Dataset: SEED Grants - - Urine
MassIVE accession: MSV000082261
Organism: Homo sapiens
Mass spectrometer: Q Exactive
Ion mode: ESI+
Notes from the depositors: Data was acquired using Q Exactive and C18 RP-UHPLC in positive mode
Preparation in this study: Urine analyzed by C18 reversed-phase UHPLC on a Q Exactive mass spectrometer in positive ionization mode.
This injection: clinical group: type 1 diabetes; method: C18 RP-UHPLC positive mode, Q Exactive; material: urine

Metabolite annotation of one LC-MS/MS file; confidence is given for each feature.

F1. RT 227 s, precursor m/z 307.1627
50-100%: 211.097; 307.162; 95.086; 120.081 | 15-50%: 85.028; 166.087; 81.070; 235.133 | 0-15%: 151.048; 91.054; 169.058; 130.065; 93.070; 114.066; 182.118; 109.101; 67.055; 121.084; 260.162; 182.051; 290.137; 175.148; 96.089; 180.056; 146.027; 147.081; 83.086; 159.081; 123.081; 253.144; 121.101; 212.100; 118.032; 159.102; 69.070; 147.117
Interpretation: Ion C14H24N2NaO4+, likely [M+Na]+ of C14H24N2O4; structure open. Class: Carboxylic acids and derivatives. Estimated probability 0.91.
Peak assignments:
  m/z 307.162 C14H24N2NaO4+ (precursor)
  m/z 290.137 C14H21NNaO4+
  m/z 253.144 C14H21O4+
  m/z 235.133 C14H19O3+
  m/z 211.097 C11H15O4+
  m/z 182.118 C10H16NO2+
  m/z 175.148 C13H19+
  m/z 169.058 C5H10N2NaO3+
  m/z 166.087 C9H12NO2+
  m/z 159.102 C8H15O3+
  m/z 159.081 C11H11O+
  m/z 151.048 C5H8N2NaO2+
  m/z 147.117 C11H15+
  m/z 147.081 C10H11O+
  m/z 130.065 C9H8N+
  m/z 123.081 C8H11O+
  m/z 121.101 C9H13+
  m/z 120.081 C8H10N+
  m/z 109.101 C8H13+
  m/z 95.086 C7H11+
  m/z 93.070 C7H9+
  m/z 91.054 C7H7+
  m/z 85.028 C4H5O2+
  m/z 83.086 C6H11+
  m/z 81.070 C6H9+
  m/z 69.070 C5H9+
  m/z 67.055 C5H7+

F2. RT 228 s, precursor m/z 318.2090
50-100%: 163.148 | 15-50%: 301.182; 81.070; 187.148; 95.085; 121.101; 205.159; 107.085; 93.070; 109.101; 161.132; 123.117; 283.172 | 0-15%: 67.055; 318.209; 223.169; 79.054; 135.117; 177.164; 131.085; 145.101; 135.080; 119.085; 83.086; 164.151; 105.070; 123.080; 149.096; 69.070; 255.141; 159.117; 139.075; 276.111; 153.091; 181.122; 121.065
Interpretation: Ion C16H32NO3S+, likely [M+NH4]+ of C16H28O3S; structure open. Estimated probability 0.84.
Peak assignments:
  m/z 318.209 C16H32NO3S+ (precursor)
  m/z 301.182 C16H29O3S+
  m/z 283.172 C16H27O2S+
  m/z 255.141 C14H23O2S+
  m/z 223.169 C14H23O2+
  m/z 205.159 C14H21O+
  m/z 187.148 C14H19+
  m/z 181.122 C11H17O2+
  m/z 177.164 C13H21+
  m/z 163.148 C12H19+
  m/z 161.132 C12H17+
  m/z 159.117 C12H15+
  m/z 153.091 C9H13O2+
  m/z 149.096 C10H13O+
  m/z 145.101 C11H13+
  m/z 139.075 C8H11O2+
  m/z 135.117 C10H15+
  m/z 135.080 C9H11O+
  m/z 131.085 C10H11+
  m/z 123.117 C9H15+
  m/z 123.080 C8H11O+
  m/z 121.101 C9H13+
  m/z 121.065 C8H9O+
  m/z 119.085 C9H11+
  m/z 109.101 C8H13+
  m/z 107.085 C8H11+
  m/z 105.070 C8H9+
  m/z 95.085 C7H11+
  m/z 93.070 C7H9+
  m/z 83.086 C6H11+
  m/z 81.070 C6H9+
  m/z 79.054 C6H7+
  m/z 69.070 C5H9+
  m/z 67.055 C5H7+

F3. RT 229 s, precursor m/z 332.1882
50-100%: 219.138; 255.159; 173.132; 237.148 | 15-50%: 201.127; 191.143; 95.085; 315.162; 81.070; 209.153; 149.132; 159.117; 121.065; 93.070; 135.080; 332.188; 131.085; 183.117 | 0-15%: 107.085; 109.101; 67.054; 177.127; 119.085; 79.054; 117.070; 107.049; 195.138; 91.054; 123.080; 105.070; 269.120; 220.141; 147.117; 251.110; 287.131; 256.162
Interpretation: Composition C16H30NO4S+; not identified further. Estimated probability 0.90.
Peak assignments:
  m/z 332.188 C16H30NO4S+ (precursor)
  m/z 315.162 C16H27O4S+
  m/z 287.131 C14H23O4S+
  m/z 269.120 C14H21O3S+
  m/z 255.159 C14H23O4+
  m/z 251.110 C14H19O2S+
  m/z 237.148 C14H21O3+
  m/z 219.138 C14H19O2+
  m/z 209.153 C13H21O2+
  m/z 201.127 C14H17O+
  m/z 195.138 C12H19O2+
  m/z 191.143 C13H19O+
  m/z 183.117 C14H15+
  m/z 177.127 C12H17O+
  m/z 173.132 C13H17+
  m/z 159.117 C12H15+
  m/z 149.132 C11H17+
  m/z 147.117 C11H15+
  m/z 135.080 C9H11O+
  m/z 131.085 C10H11+
  m/z 123.080 C8H11O+
  m/z 121.065 C8H9O+
  m/z 119.085 C9H11+
  m/z 117.070 C9H9+
  m/z 109.101 C8H13+
  m/z 107.085 C8H11+
  m/z 107.049 C7H7O+
  m/z 105.070 C8H9+
  m/z 95.085 C7H11+
  m/z 93.070 C7H9+
  m/z 91.054 C7H7+
  m/z 81.070 C6H9+
  m/z 79.054 C6H7+
  m/z 67.054 C5H7+

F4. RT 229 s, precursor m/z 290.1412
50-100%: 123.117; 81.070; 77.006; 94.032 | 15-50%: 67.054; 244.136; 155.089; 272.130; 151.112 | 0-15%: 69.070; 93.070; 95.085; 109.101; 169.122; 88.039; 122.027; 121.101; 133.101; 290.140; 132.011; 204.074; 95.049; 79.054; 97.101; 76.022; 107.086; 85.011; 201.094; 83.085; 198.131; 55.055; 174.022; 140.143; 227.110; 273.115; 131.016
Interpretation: Ion C13H24NO4S+, likely [M+H]+ of C13H23NO4S; structure open. Class: Carboxylic acids and derivatives. Estimated probability 0.80.
Peak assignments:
  m/z 290.140 C13H24NO4S+ (precursor)
  m/z 273.115 C13H21O4S+
  m/z 272.130 C13H22NO3S+
  m/z 244.136 C12H22NO2S+
  m/z 227.110 C12H19O2S+
  m/z 201.094 C10H17O2S+
  m/z 198.131 C11H20NS+
  m/z 174.022 C6H8NO3S+
  m/z 169.122 C10H17O2+
  m/z 155.089 C9H15S+
  m/z 151.112 C10H15O+
  m/z 140.143 C9H18N+
  m/z 133.101 C10H13+
  m/z 132.011 C4H6NO2S+
  m/z 131.016 C5H7O2S+
  m/z 123.117 C9H15+
  m/z 122.027 C3H8NO2S+
  m/z 121.101 C9H13+
  m/z 109.101 C8H13+
  m/z 107.086 C8H11+
  m/z 97.101 C7H13+
  m/z 95.085 C7H11+
  m/z 95.049 C6H7O+
  m/z 94.032 C2H8NOS+
  m/z 93.070 C7H9+
  m/z 88.039 C3H6NO2+
  m/z 85.011 C4H5S+
  m/z 83.085 C6H11+
  m/z 81.070 C6H9+
  m/z 79.054 C6H7+
  m/z 77.006 C2H5OS+
  m/z 76.022 C2H6NS+
  m/z 69.070 C5H9+
  m/z 67.054 C5H7+
  m/z 55.055 C4H7+

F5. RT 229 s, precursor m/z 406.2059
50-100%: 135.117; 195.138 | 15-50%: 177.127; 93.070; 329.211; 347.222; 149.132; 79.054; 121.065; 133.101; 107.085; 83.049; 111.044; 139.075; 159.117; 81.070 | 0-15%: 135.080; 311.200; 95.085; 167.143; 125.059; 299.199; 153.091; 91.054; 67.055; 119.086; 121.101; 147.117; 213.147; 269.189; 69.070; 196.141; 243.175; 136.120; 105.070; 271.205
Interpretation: Ion C18H32NO9+, likely [M+NH4]+ of C18H28O9; structure open. Estimated probability 0.94.
Peak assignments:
  m/z 243.175 C17H23O+
  m/z 213.147 C12H21O3+
  m/z 195.138 C12H19O2+
  m/z 177.127 C12H17O+
  m/z 167.143 C11H19O+
  m/z 159.117 C12H15+
  m/z 153.091 C9H13O2+
  m/z 149.132 C11H17+
  m/z 147.117 C11H15+
  m/z 139.075 C8H11O2+
  m/z 135.117 C10H15+
  m/z 135.080 C9H11O+
  m/z 133.101 C10H13+
  m/z 125.059 C7H9O2+
  m/z 121.101 C9H13+
  m/z 121.065 C8H9O+
  m/z 119.086 C9H11+
  m/z 111.044 C6H7O2+
  m/z 107.085 C8H11+
  m/z 105.070 C8H9+
  m/z 95.085 C7H11+
  m/z 93.070 C7H9+
  m/z 91.054 C7H7+
  m/z 83.049 C5H7O+
  m/z 81.070 C6H9+
  m/z 79.054 C6H7+
  m/z 69.070 C5H9+
  m/z 67.055 C5H7+

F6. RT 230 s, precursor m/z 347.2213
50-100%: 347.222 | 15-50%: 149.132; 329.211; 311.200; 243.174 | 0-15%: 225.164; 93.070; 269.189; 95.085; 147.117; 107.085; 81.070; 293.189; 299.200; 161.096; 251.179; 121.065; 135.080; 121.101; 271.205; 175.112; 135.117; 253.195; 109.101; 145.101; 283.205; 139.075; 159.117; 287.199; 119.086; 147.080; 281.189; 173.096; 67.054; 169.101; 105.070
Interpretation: Composition C21H31O4+; not identified further. Class: Steroids and steroid derivatives. Estimated probability 1.00.
Peak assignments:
  m/z 347.222 C21H31O4+ (precursor)
  m/z 329.211 C21H29O3+
  m/z 311.200 C21H27O2+
  m/z 299.200 C20H27O2+
  m/z 293.189 C21H25O+
  m/z 287.199 C19H27O2+
  m/z 283.205 C20H27O+
  m/z 281.189 C20H25O+
  m/z 271.205 C19H27O+
  m/z 269.189 C19H25O+
  m/z 253.195 C19H25+
  m/z 251.179 C19H23+
  m/z 243.174 C17H23O+
  m/z 225.164 C17H21+
  m/z 175.112 C12H15O+
  m/z 173.096 C12H13O+
  m/z 169.101 C13H13+
  m/z 161.096 C11H13O+
  m/z 159.117 C12H15+
  m/z 149.132 C11H17+
  m/z 147.117 C11H15+
  m/z 147.080 C10H11O+
  m/z 145.101 C11H13+
  m/z 139.075 C8H11O2+
  m/z 135.117 C10H15+
  m/z 135.080 C9H11O+
  m/z 121.101 C9H13+
  m/z 121.065 C8H9O+
  m/z 119.086 C9H11+
  m/z 109.101 C8H13+
  m/z 107.085 C8H11+
  m/z 105.070 C8H9+
  m/z 95.085 C7H11+
  m/z 93.070 C7H9+
  m/z 81.070 C6H9+
  m/z 67.054 C5H7+

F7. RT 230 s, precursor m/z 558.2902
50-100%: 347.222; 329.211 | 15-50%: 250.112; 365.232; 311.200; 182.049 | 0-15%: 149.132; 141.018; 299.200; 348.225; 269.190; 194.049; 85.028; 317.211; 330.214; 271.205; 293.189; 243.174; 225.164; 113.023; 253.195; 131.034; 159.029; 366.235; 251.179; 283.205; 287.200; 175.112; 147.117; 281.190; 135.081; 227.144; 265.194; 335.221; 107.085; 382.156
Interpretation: Ion C27H44NO11+, likely [M+NH4]+ of C27H40O11; structure open. Class: Steroids and steroid derivatives. Estimated probability 0.98.
Peak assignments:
  m/z 365.232 C21H33O5+
  m/z 347.222 C21H31O4+
  m/z 329.211 C21H29O3+
  m/z 317.211 C20H29O3+
  m/z 299.200 C20H27O2+
  m/z 293.189 C21H25O+
  m/z 271.205 C19H27O+
  m/z 269.190 C19H25O+
  m/z 253.195 C19H25+
  m/z 243.174 C17H23O+
  m/z 225.164 C17H21+
  m/z 159.029 C6H7O5+
  m/z 149.132 C11H17+
  m/z 141.018 C6H5O4+
  m/z 131.034 C5H7O4+
  m/z 113.023 C5H5O3+
  m/z 85.028 C4H5O2+
Possible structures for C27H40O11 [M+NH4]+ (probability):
  CC12CCC(OC3OC(C(=O)O)C(O)C(O)C3O)CC1CCC1C2C(=O)CC2(C)C1CCC2(O)C(=O)CO (0.30)
  CC12CCC(O)CC1CCC1C2C(=O)CC2(C)C1CCC2(O)C(=O)COC1OC(C(=O)O)C(O)C(O)C1O (0.19)
  something else (0.51)

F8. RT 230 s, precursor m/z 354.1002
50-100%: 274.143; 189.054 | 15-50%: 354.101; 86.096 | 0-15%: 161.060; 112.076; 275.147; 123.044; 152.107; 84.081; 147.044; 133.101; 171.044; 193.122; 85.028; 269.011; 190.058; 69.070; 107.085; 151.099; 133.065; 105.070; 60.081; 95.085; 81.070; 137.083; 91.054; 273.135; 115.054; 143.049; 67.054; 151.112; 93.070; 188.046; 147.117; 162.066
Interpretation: Ion C16H20NO6S+, likely [M+H]+ of C16H19NO6S; structure open. Estimated probability 0.98.
Peak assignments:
  m/z 354.101 C16H20NO6S+ (precursor)
  m/z 274.143 C16H20NO3+
  m/z 193.122 C12H17O2+
  m/z 189.054 C11H9O3+
  m/z 171.044 C11H7O2+
  m/z 161.060 C10H9O2+
  m/z 152.107 C9H14NO+
  m/z 147.044 C9H7O2+
  m/z 133.101 C10H13+
  m/z 123.044 C7H7O2+
  m/z 112.076 C6H10NO+
  m/z 86.096 C5H12N+
  m/z 85.028 C4H5O2+
  m/z 84.081 C5H10N+
Possible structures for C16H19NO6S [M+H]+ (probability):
  O=C(C=CC=Cc1ccc(O)c(OS(=O)(=O)O)c1)N1CCCCC1 (in silico) (0.08)
  O=C(C=CC=Cc1ccc(OS(=O)(=O)O)c(O)c1)N1CCCCC1 (in silico) (0.07)
  something else (0.85)

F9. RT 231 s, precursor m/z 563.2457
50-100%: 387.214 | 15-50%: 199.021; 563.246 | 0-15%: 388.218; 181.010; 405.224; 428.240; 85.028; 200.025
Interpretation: Ion C27H40NaO11+, likely [M+Na]+ of C27H40O11; structure open. Estimated probability 0.98.
Peak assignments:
  m/z 563.246 C27H40NaO11+ (precursor)
  m/z 387.214 C21H32NaO5+
  m/z 199.021 C6H8NaO6+
  m/z 181.010 C6H6NaO5+
Possible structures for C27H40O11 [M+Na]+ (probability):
  Tetrahydroaldosterone-3-glucuronide, CC12CCC(OC3OC(C(=O)O)C(O)C(O)C3O)CC1CCC1C2C2CC3(C(O)O2)C(C(=O)CO)CCC13 (0.17)
  CC12CCC(O)CC1CCC1C2C(=O)CC2(C)C1CCC2(O)C(=O)COC1OC(C(=O)O)C(O)C(O)C1O (0.12)
  something else (0.71)

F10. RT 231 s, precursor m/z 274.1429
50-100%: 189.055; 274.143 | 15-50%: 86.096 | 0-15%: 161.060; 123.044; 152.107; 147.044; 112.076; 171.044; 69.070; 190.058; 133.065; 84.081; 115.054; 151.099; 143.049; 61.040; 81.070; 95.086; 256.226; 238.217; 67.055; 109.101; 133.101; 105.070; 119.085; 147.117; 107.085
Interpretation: Composition C16H20NO3+; not identified further. Estimated probability 1.00.
Peak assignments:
  m/z 274.143 C16H20NO3+ (precursor)
  m/z 189.055 C11H9O3+
  m/z 171.044 C11H7O2+
  m/z 161.060 C10H9O2+
  m/z 152.107 C9H14NO+
  m/z 147.044 C9H7O2+
  m/z 133.065 C9H9O+
  m/z 123.044 C7H7O2+
  m/z 112.076 C6H10NO+
  m/z 86.096 C5H12N+
  m/z 69.070 C5H9+

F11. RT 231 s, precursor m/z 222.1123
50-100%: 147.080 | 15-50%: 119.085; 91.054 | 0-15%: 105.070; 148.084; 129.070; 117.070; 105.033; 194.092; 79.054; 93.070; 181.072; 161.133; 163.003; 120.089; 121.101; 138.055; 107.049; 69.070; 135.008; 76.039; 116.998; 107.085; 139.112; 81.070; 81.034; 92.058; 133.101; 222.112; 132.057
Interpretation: Composition C12H16NO3+; not identified further. Class: Carboxylic acids and derivatives. Estimated probability 1.00.
Peak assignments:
  m/z 222.112 C12H16NO3+ (precursor)
  m/z 147.080 C10H11O+
  m/z 129.070 C10H9+
  m/z 119.085 C9H11+
  m/z 117.070 C9H9+
  m/z 105.070 C8H9+
  m/z 91.054 C7H7+

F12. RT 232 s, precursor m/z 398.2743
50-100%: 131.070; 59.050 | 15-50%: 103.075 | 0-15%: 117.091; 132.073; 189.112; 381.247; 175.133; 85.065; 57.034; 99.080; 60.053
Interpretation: Ion C18H40NO8+, likely [M+NH4]+ of C18H36O8; structure open. Class: Organooxygen compounds. Estimated probability 0.99.
Peak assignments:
  m/z 131.070 C6H11O3+
  m/z 117.091 C6H13O2+
  m/z 103.075 C5H11O2+
  m/z 59.050 C3H7O+
Possible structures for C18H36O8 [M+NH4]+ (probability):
  CC(O)COC(C)COC(C)COC(C)COC(C)COC(C)C(=O)O (in silico) (0.20)
  CC(O)COC(C)COC(C)COC(C)C(=O)OC(C)COC(C)CO (0.03)
  something else (0.77)

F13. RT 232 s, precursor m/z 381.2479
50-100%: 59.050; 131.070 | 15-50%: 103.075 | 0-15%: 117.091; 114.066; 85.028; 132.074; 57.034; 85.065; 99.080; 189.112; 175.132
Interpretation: Ion C18H37O8+, likely [M+H]+ of C18H36O8; structure open. Estimated probability 0.96.
Peak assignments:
  m/z 131.070 C6H11O3+
  m/z 117.091 C6H13O2+
  m/z 103.075 C5H11O2+
  m/z 59.050 C3H7O+
Possible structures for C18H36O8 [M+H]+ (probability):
  CC(O)COC(C)COC(C)COC(C)COC(C)COC(C)C(=O)O (in silico) (0.18)
  CC(O)COC(C)COC(C)COC(C)C(=O)OC(C)COC(C)CO (0.05)
  CC(O)COC(C)COC(C)COC(C)COC(C)COCCC(=O)O (0.03)
  something else (0.74)

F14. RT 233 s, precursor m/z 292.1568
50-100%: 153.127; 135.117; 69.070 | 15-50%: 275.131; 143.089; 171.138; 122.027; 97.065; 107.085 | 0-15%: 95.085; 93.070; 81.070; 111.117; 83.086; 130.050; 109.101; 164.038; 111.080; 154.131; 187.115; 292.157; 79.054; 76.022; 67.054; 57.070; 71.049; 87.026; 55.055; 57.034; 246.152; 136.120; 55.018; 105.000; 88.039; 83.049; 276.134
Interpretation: Ion C13H26NO4S+, likely [M+H]+ of C13H25NO4S; structure open. Class: Carboxylic acids and derivatives. Estimated probability 0.99.
Peak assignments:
  m/z 292.157 C13H26NO4S+ (precursor)
  m/z 275.131 C13H23O4S+
  m/z 246.152 C12H24NO2S+
  m/z 187.115 C10H19OS+
  m/z 171.138 C10H19O2+
  m/z 164.038 C5H10NO3S+
  m/z 153.127 C10H17O+
  m/z 143.089 C8H15S+
  m/z 135.117 C10H15+
  m/z 130.050 C5H8NO3+
  m/z 122.027 C3H8NO2S+
  m/z 111.117 C8H15+
  m/z 111.080 C7H11O+
  m/z 109.101 C8H13+
  m/z 107.085 C8H11+
  m/z 97.065 C6H9O+
  m/z 95.085 C7H11+
  m/z 93.070 C7H9+
  m/z 87.026 C4H7S+
  m/z 83.086 C6H11+
  m/z 81.070 C6H9+
  m/z 79.054 C6H7+
  m/z 76.022 C2H6NS+
  m/z 71.049 C4H7O+
  m/z 69.070 C5H9+
  m/z 67.054 C5H7+
  m/z 57.070 C4H9+
  m/z 57.034 C3H5O+
  m/z 55.055 C4H7+
Possible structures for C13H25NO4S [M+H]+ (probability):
  CCCCCCCC(CC(=O)O)SCC(N)C(=O)O (in silico) (0.17)
  something else (0.83)

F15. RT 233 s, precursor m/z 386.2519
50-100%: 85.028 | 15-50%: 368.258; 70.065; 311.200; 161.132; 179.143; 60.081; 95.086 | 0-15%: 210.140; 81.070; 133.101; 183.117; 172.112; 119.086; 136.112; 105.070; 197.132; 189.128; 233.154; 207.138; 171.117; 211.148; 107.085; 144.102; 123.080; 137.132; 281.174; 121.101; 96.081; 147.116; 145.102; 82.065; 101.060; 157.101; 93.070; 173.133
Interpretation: Lipid: CAR 13:2;O2 (C20H35NO6, [M+H]+).
Peak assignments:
  m/z 281.174 C16H25O4+
  m/z 211.148 C16H19+
  m/z 210.140 C16H18+•
  m/z 207.138 C13H19O2+
  m/z 197.132 C15H17+
  m/z 189.128 C13H17O+
  m/z 183.117 C14H15+
  m/z 179.143 C12H19O+
  m/z 172.112 C12H14N+
  m/z 171.117 C13H15+
  m/z 161.132 C12H17+
  m/z 157.101 C12H13+
  m/z 147.116 C11H15+
  m/z 145.102 C11H13+
  m/z 144.102 C7H14NO2+
  m/z 137.132 C10H17+
  m/z 136.112 C9H14N+
  m/z 133.101 C10H13+
  m/z 123.080 C8H11O+
  m/z 121.101 C9H13+
  m/z 119.086 C9H11+
  m/z 107.085 C8H11+
  m/z 105.070 C8H9+
  m/z 101.060 C5H9O2+
  m/z 96.081 C6H10N+
  m/z 95.086 C7H11+
  m/z 93.070 C7H9+
  m/z 85.028 C4H5O2+
  m/z 82.065 C5H8N+
  m/z 81.070 C6H9+
  m/z 70.065 C4H8N+
  m/z 60.081 C3H10N+

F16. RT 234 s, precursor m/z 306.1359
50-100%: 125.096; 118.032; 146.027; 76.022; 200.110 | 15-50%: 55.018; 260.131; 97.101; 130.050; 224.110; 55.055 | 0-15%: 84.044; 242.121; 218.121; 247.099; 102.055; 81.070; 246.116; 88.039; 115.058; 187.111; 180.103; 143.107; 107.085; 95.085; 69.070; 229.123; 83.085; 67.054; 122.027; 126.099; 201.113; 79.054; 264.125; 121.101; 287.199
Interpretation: Ion C13H24NO5S+, likely [M+H]+ of C13H23NO5S; structure open. Class: Carboxylic acids and derivatives. Estimated probability 0.97.
Peak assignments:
  m/z 260.131 C12H22NO3S+
  m/z 247.099 C11H19O4S+
  m/z 246.116 C11H20NO3S+
  m/z 242.121 C12H20NO2S+
  m/z 224.110 C12H18NOS+
  m/z 218.121 C10H20NO2S+
  m/z 200.110 C10H18NOS+
  m/z 180.103 C10H14NO2+
  m/z 146.027 C5H8NO2S+
  m/z 143.107 C8H15O2+
  m/z 130.050 C5H8NO3+
  m/z 125.096 C8H13O+
  m/z 118.032 C4H8NOS+
  m/z 115.058 C6H11S+
  m/z 107.085 C8H11+
  m/z 102.055 C4H8NO2+
  m/z 97.101 C7H13+
  m/z 95.085 C7H11+
  m/z 88.039 C3H6NO2+
  m/z 84.044 C4H6NO+
  m/z 83.085 C6H11+
  m/z 81.070 C6H9+
  m/z 76.022 C2H6NS+
  m/z 69.070 C5H9+
  m/z 67.054 C5H7+
  m/z 55.055 C4H7+
  m/z 55.018 C3H3O+

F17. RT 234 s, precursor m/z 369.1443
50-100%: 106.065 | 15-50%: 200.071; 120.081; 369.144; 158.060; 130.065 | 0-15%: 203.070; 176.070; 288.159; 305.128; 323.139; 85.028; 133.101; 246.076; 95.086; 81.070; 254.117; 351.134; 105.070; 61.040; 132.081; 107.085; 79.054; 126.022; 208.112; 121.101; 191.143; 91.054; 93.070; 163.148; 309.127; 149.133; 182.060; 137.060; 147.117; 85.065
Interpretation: Ion C20H21N2O5+, likely [M+H]+ of C20H20N2O5; structure open. Estimated probability 0.77.
Peak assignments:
  m/z 369.144 C20H21N2O5+ (precursor)
  m/z 351.134 C20H19N2O4+
  m/z 323.139 C19H19N2O3+
  m/z 305.128 C19H17N2O2+
  m/z 254.117 C16H16NO2+
  m/z 246.076 C13H12NO4+
  m/z 203.070 C12H11O3+
  m/z 200.071 C12H10NO2+
  m/z 176.070 C10H10NO2+
  m/z 158.060 C10H8NO+
  m/z 133.101 C10H13+
  m/z 132.081 C9H10N+
  m/z 130.065 C9H8N+
  m/z 120.081 C8H10N+
  m/z 107.085 C8H11+
  m/z 106.065 C7H8N+
  m/z 105.070 C8H9+
  m/z 95.086 C7H11+
  m/z 85.028 C4H5O2+
  m/z 81.070 C6H9+

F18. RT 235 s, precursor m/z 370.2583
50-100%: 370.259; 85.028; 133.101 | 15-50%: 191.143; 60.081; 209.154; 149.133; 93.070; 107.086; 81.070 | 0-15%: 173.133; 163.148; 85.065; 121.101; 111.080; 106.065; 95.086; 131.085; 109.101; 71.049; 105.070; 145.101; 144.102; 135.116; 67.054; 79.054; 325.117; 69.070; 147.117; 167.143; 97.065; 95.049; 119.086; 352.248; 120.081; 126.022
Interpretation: [M+H]+ of CAR 13:2;O, C20H35NO5 (rule-based lipid annotation). Only the carbons, unsaturation and extra oxygens of the chain are known.
Peak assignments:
  m/z 370.259 C20H36NO5+ (precursor)
  m/z 352.248 C20H34NO4+
  m/z 209.154 C13H21O2+
  m/z 191.143 C13H19O+
  m/z 173.133 C13H17+
  m/z 167.143 C11H19O+
  m/z 163.148 C12H19+
  m/z 149.133 C11H17+
  m/z 147.117 C11H15+
  m/z 145.101 C11H13+
  m/z 144.102 C7H14NO2+
  m/z 135.116 C10H15+
  m/z 133.101 C10H13+
  m/z 131.085 C10H11+
  m/z 121.101 C9H13+
  m/z 120.081 C8H10N+
  m/z 119.086 C9H11+
  m/z 111.080 C7H11O+
  m/z 109.101 C8H13+
  m/z 107.086 C8H11+
  m/z 106.065 C7H8N+
  m/z 105.070 C8H9+
  m/z 97.065 C6H9O+
  m/z 95.086 C7H11+
  m/z 95.049 C6H7O+
  m/z 93.070 C7H9+
  m/z 85.065 C5H9O+
  m/z 85.028 C4H5O2+
  m/z 81.070 C6H9+
  m/z 79.054 C6H7+
  m/z 71.049 C4H7O+
  m/z 69.070 C5H9+
  m/z 67.054 C5H7+
  m/z 60.081 C3H10N+
